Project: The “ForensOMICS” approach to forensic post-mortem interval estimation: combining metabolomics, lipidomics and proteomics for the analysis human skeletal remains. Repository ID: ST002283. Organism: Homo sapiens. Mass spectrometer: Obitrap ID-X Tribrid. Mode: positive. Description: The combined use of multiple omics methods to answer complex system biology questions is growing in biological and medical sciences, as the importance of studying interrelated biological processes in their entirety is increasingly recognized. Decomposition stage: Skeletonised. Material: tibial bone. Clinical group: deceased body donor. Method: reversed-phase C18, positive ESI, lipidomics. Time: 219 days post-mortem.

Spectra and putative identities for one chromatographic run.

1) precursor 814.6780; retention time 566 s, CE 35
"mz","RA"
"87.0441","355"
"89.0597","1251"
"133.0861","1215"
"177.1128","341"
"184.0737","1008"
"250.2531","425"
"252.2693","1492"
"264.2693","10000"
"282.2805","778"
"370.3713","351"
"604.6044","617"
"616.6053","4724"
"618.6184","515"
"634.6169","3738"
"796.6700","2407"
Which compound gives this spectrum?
Likely formula C47H91NO9 ([M+H]+, ion C47H92NO9+). Class: Sphingolipids. (p = 0.94).
Fragment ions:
m/z 618.6184 C41H80NO2+
m/z 616.6053 C41H78NO2+
m/z 604.6044 C40H78NO2+
m/z 264.2693 C18H34N+
m/z 252.2693 C17H34N+
m/z 250.2531 C17H32N+
m/z 184.0737 C9H12O4+•

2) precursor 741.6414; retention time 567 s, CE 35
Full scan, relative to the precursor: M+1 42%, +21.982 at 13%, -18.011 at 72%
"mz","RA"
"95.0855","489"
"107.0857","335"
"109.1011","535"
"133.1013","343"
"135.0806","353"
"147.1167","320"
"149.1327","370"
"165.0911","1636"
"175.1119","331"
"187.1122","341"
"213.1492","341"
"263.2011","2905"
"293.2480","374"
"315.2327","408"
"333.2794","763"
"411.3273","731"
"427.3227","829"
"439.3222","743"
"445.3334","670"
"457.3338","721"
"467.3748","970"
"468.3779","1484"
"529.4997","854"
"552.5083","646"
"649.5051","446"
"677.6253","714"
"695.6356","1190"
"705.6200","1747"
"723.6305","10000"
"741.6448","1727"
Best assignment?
Precursor ion composition C48H85O5+; no structure assigned.
Fragment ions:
m/z 741.6448 precursor
m/z 723.6305 C48H83O4+ (H2O lost)
m/z 705.6200 C48H81O3+ (2 H2O lost)
m/z 695.6356 C47H83O3+ (CH2O2 lost)
m/z 677.6253 C47H81O2+ (CH2O2 + H2O lost)
m/z 529.4997 C36H65O2+
m/z 467.3748 C28H51O5+
m/z 427.3227 C28H43O3+
m/z 411.3273 C28H43O2+
m/z 333.2794 C22H37O2+
m/z 315.2327 C21H31O2+
m/z 263.2011 C17H27O2+
m/z 165.0911 C10H13O2+
m/z 109.1011 C8H13+
m/z 95.0855 C7H11+

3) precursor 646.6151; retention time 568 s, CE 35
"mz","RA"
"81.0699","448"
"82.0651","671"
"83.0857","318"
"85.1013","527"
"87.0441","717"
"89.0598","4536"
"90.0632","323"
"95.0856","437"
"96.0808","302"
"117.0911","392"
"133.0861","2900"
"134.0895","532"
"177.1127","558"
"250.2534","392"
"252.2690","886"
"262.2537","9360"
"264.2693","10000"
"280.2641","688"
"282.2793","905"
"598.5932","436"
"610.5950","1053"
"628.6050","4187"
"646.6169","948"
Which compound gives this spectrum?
[M+H]+ of Cer 42:3;O2, C42H79NO3. (p = 0.95).
Fragment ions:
m/z 646.6169 precursor
m/z 628.6050 C42H78NO2+ (H2O lost)
m/z 610.5950 C42H76NO+ (2 H2O lost)
m/z 598.5932 C41H76NO+ (CH4O2 lost)
m/z 282.2793 C18H36NO+
m/z 280.2641 C18H34NO+
m/z 264.2693 C18H34N+
m/z 262.2537 C18H32N+
m/z 252.2690 C17H34N+
m/z 95.0856 C7H11+
m/z 87.0441 C4H7O2+
m/z 85.1013 C6H13+
m/z 82.0651 C5H8N+
m/z 81.0699 C6H9+

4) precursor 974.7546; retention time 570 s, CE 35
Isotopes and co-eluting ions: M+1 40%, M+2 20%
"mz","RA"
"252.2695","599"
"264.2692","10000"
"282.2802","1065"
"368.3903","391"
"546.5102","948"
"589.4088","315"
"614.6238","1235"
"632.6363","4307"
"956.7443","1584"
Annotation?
[M+H]+ of C54H103NO13. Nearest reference: Hex2Cer 18:1;O2/24:0; the fit is partial. Belongs to dihexosylceramide.
Fragment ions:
m/z 956.7443 C54H102NO12+ (H2O lost)
m/z 632.6363 C42H82NO2+
m/z 614.6238 C42H80NO+
m/z 264.2692 C18H34N+
m/z 252.2695 C17H34N+

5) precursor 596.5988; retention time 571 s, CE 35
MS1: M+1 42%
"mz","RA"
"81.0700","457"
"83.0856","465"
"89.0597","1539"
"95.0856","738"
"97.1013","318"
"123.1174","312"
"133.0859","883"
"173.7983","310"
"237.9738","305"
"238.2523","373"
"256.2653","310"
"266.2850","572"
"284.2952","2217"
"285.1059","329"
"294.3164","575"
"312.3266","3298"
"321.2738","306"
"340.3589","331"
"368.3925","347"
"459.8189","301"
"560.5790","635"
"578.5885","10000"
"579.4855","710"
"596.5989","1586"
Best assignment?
Level 3: C38H77NO3 | [M+H]+ | Cer 38:0;O2 or isomer. Belongs to ceramide.
Fragment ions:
m/z 596.5989 precursor
m/z 578.5885 C38H76NO2+ (H2O lost)
m/z 560.5790 C38H74NO+ (2 H2O lost)
m/z 312.3266 C20H42NO+
m/z 294.3164 C20H40N+
m/z 284.2952 C18H38NO+
m/z 266.2850 C18H36N+
m/z 123.1174 C9H15+
m/z 97.1013 C7H13+
m/z 95.0856 C7H11+

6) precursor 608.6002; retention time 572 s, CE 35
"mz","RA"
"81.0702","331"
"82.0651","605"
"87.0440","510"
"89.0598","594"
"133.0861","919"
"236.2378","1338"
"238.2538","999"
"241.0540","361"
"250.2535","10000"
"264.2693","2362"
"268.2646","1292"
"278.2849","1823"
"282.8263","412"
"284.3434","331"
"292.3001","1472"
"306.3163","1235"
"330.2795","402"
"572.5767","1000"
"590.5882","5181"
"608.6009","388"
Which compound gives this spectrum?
Likely formula C39H77NO3 ([M+H]+, ion C39H78NO3+). Class: Sphingolipids. (p = 0.99).
Fragment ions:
m/z 608.6009 precursor
m/z 590.5882 C39H76NO2+ (H2O lost)
m/z 572.5767 C39H74NO+ (2 H2O lost)
m/z 306.3163 C21H40N+
m/z 292.3001 C20H38N+
m/z 278.2849 C19H36N+
m/z 268.2646 C17H34NO+
m/z 264.2693 C18H34N+
m/z 250.2535 C17H32N+
m/z 238.2538 C16H32N+
m/z 236.2378 C16H30N+
m/z 87.0440 C4H7O2+
m/z 82.0651 C5H8N+

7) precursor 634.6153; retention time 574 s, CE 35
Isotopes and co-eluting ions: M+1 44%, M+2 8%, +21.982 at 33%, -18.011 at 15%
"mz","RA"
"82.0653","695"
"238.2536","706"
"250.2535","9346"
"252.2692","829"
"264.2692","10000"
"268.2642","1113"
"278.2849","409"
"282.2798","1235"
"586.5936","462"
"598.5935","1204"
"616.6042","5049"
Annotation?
Cer 41:2;O2, C41H79NO3, [M+H]+; ceramide by its class-specific fragments. Sum composition; the individual chains are not resolved.
Fragment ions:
m/z 616.6042 C41H78NO2+ (H2O lost)
m/z 598.5935 C41H76NO+ (2 H2O lost)
m/z 586.5936 C40H76NO+ (CH4O2 lost)
m/z 282.2798 C18H36NO+
m/z 278.2849 C19H36N+
m/z 268.2642 C17H34NO+
m/z 264.2692 C18H34N+
m/z 252.2692 C17H34N+
m/z 250.2535 C17H32N+
m/z 238.2536 C16H32N+
m/z 82.0653 C5H8N+

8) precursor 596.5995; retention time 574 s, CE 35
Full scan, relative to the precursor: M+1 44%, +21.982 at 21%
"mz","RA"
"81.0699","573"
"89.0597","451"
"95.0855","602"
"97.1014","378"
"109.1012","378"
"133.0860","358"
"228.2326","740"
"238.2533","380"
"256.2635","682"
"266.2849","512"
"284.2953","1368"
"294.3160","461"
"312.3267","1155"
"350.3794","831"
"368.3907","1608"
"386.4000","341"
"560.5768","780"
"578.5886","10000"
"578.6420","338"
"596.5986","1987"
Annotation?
Tentative: Cer 38:0;O2 (C38H77NO3, [M+H]+).
Fragment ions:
m/z 596.5986 precursor
m/z 578.5886 C38H76NO2+ (H2O lost)
m/z 560.5768 C38H74NO+ (2 H2O lost)
m/z 312.3267 C20H42NO+
m/z 284.2953 C18H38NO+
m/z 266.2849 C18H36N+
m/z 256.2635 C16H34NO+
m/z 238.2533 C16H32N+
m/z 109.1012 C8H13+
m/z 97.1014 C7H13+
m/z 95.0855 C7H11+

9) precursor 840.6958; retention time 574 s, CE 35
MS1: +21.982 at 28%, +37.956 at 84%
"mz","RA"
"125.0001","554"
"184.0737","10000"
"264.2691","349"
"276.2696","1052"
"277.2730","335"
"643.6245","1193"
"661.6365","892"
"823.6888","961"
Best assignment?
Unassigned.

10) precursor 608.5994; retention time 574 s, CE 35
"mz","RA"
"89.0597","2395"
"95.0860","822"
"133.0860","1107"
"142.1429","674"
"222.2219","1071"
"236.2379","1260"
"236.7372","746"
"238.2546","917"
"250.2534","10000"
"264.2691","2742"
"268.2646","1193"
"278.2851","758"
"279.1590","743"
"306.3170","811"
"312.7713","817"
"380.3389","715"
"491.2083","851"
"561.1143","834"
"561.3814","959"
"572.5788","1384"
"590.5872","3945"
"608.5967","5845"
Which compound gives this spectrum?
Likely formula C39H77NO3 ([M+H]+, ion C39H78NO3+). Class: Sphingolipids. (p = 0.97).
Fragment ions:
m/z 608.5967 precursor
m/z 590.5872 C39H76NO2+ (H2O lost)
m/z 572.5788 C39H74NO+ (2 H2O lost)
m/z 306.3170 C21H40N+
m/z 278.2851 C19H36N+
m/z 268.2646 C17H34NO+
m/z 264.2691 C18H34N+
m/z 250.2534 C17H32N+
m/z 236.2379 C16H30N+
m/z 222.2219 C15H28N+
m/z 95.0860 C7H11+

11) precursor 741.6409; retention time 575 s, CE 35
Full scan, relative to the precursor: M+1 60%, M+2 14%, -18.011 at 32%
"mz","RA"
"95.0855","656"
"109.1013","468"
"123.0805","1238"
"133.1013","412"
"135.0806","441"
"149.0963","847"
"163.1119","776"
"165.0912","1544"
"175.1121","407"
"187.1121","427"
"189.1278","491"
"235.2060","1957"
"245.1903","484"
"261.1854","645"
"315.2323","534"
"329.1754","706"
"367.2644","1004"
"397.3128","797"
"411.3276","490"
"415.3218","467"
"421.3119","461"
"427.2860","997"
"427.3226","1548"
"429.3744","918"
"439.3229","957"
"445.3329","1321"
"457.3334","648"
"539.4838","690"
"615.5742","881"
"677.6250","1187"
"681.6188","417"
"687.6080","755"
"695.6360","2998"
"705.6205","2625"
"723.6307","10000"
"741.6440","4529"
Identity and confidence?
Ion formula probably C48H85O5+. (p = 0.58).
Fragment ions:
m/z 741.6440 precursor
m/z 723.6307 C48H83O4+ (H2O lost)
m/z 705.6205 C48H81O3+ (2 H2O lost)
m/z 695.6360 C47H83O3+ (CH2O2 lost)
m/z 687.6080 C48H79O2+ (3 H2O lost)
m/z 681.6188 C46H81O3+ (C2H4O2 lost)
m/z 677.6250 C47H81O2+ (CH2O2 + H2O lost)
m/z 539.4838 C37H63O2+
m/z 457.3334 C29H45O4+
m/z 445.3329 C28H45O4+
m/z 429.3744 C29H49O2+
m/z 427.3226 C28H43O3+
m/z 415.3218 C27H43O3+
m/z 411.3276 C28H43O2+
m/z 367.2644 C25H35O2+
m/z 329.1754 C20H25O4+
m/z 315.2323 C21H31O2+
m/z 261.1854 C17H25O2+
m/z 245.1903 C17H25O+
m/z 235.2060 C16H27O+
m/z 189.1278 C13H17O+
m/z 187.1121 C13H15O+
m/z 175.1121 C12H15O+
m/z 165.0912 C10H13O2+
m/z 163.1119 C11H15O+
m/z 149.0963 C10H13O+
m/z 135.0806 C9H11O+
m/z 123.0805 C8H11O+
m/z 109.1013 C8H13+
m/z 95.0855 C7H11+

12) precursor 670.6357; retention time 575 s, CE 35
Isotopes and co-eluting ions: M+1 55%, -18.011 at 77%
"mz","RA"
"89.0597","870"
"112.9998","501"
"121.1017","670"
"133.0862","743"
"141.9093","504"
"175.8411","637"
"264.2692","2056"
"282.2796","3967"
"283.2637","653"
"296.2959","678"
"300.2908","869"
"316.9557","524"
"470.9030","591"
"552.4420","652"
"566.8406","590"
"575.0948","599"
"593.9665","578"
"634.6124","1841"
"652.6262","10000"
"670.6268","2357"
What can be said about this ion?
Likely formula C41H83NO5 ([M+H]+, ion C41H84NO5+). (p = 0.92).
Fragment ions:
m/z 652.6262 C41H82NO4+ (H2O lost)
m/z 634.6124 C41H80NO3+ (2 H2O lost)
m/z 300.2908 C18H38NO2+
m/z 296.2959 C19H38NO+
m/z 283.2637 C18H35O2+
m/z 282.2796 C18H36NO+
m/z 264.2692 C18H34N+
m/z 121.1017 C9H13+

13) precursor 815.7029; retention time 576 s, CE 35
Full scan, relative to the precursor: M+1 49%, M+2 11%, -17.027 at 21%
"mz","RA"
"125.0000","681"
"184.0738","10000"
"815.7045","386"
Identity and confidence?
[M+H]+ of SM 42:1;O2, C47H95N2O6P. (p = 0.97).
Fragment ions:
m/z 815.7045 precursor
m/z 184.0738 C5H15NO4P+
m/z 125.0000 C2H6O4P+

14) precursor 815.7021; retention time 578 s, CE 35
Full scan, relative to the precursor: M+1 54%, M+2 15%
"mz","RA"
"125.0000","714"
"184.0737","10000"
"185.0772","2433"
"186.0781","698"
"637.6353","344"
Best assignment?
sphingomyelin; SM 42:1;O2; C47H95N2O6P; [M+H]+.
Fragment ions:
m/z 184.0737 C5H15NO4P+
m/z 125.0000 C2H6O4P+

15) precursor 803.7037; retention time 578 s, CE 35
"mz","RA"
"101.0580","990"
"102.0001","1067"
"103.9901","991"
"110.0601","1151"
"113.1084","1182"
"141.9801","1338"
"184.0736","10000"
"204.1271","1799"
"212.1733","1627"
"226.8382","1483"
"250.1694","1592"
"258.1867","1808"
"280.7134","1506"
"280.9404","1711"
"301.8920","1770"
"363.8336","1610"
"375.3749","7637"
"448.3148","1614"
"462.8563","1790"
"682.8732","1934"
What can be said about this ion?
Fragments are those of a sphingomyelin. Mass fits SM 41:0;O2, C46H95N2O6P, as [M+H]+.
Fragment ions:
m/z 184.0736 C5H15NO4P+
m/z 113.1084 C6H13N2+
m/z 110.0601 C6H8NO+

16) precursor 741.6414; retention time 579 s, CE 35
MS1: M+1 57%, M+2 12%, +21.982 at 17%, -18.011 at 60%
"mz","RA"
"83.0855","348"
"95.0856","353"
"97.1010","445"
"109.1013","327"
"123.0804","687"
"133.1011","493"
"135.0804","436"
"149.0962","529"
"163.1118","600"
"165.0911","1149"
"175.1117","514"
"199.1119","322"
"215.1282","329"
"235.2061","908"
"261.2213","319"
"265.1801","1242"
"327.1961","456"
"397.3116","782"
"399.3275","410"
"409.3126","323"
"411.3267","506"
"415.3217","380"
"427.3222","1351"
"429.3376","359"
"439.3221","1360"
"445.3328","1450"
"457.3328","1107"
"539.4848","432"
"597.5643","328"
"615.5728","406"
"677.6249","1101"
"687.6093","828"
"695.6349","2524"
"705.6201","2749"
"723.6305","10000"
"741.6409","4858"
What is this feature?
Ion formula probably C48H85O5+. (p = 0.58).
Fragment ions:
m/z 741.6409 precursor
m/z 723.6305 C48H83O4+ (H2O lost)
m/z 705.6201 C48H81O3+ (2 H2O lost)
m/z 695.6349 C47H83O3+ (CH2O2 lost)
m/z 687.6093 C48H79O2+ (3 H2O lost)
m/z 677.6249 C47H81O2+ (CH2O2 + H2O lost)
m/z 615.5728 C41H75O3+
m/z 539.4848 C37H63O2+
m/z 457.3328 C29H45O4+
m/z 445.3328 C28H45O4+
m/z 427.3222 C28H43O3+
m/z 411.3267 C28H43O2+
m/z 399.3275 C27H43O2+
m/z 397.3116 C27H41O2+
m/z 327.1961 C21H27O3+
m/z 265.1801 C16H25O3+
m/z 235.2061 C16H27O+
m/z 175.1117 C12H15O+
m/z 165.0911 C10H13O2+
m/z 163.1118 C11H15O+
m/z 149.0962 C10H13O+
m/z 135.0804 C9H11O+
m/z 123.0804 C8H11O+
m/z 97.1010 C7H13+

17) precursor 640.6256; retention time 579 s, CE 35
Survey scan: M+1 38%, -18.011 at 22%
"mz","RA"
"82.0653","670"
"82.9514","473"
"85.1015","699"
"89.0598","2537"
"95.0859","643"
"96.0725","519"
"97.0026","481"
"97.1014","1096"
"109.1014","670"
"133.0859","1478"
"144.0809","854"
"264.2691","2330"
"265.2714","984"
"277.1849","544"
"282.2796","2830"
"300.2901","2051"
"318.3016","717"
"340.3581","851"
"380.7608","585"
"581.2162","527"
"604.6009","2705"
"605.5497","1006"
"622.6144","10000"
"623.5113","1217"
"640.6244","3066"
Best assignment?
Composition C40H82NO4+; not identified further. Class: Sphingolipids. (p = 1.00).
Fragment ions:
m/z 640.6244 precursor
m/z 622.6144 C40H80NO3+ (H2O lost)
m/z 340.3581 C22H46NO+
m/z 318.3016 C18H40NO3+
m/z 300.2901 C18H38NO2+
m/z 282.2796 C18H36NO+
m/z 264.2691 C18H34N+
m/z 109.1014 C8H13+
m/z 97.1014 C7H13+
m/z 95.0859 C7H11+
m/z 85.1015 C6H13+
m/z 82.0653 C5H8N+

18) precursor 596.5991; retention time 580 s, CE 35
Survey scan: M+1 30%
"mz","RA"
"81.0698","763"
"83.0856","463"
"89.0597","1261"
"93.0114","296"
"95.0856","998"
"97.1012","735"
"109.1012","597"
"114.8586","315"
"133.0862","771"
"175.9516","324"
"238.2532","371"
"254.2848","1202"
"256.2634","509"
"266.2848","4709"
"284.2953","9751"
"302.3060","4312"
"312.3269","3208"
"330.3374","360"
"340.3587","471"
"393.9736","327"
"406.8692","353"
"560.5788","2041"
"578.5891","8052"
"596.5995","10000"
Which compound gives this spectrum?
Likely formula C38H77NO3 ([M+H]+, ion C38H78NO3+). Class: Sphingolipids. (p = 1.00).
Fragment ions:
m/z 596.5995 precursor
m/z 578.5891 C38H76NO2+ (H2O lost)
m/z 560.5788 C38H74NO+ (2 H2O lost)
m/z 340.3587 C22H46NO+
m/z 312.3269 C20H42NO+
m/z 302.3060 C18H40NO2+
m/z 284.2953 C18H38NO+
m/z 266.2848 C18H36N+
m/z 256.2634 C16H34NO+
m/z 254.2848 C17H36N+
m/z 109.1012 C8H13+
m/z 97.1012 C7H13+
m/z 95.0856 C7H11+
m/z 83.0856 C6H11+
m/z 81.0698 C6H9+
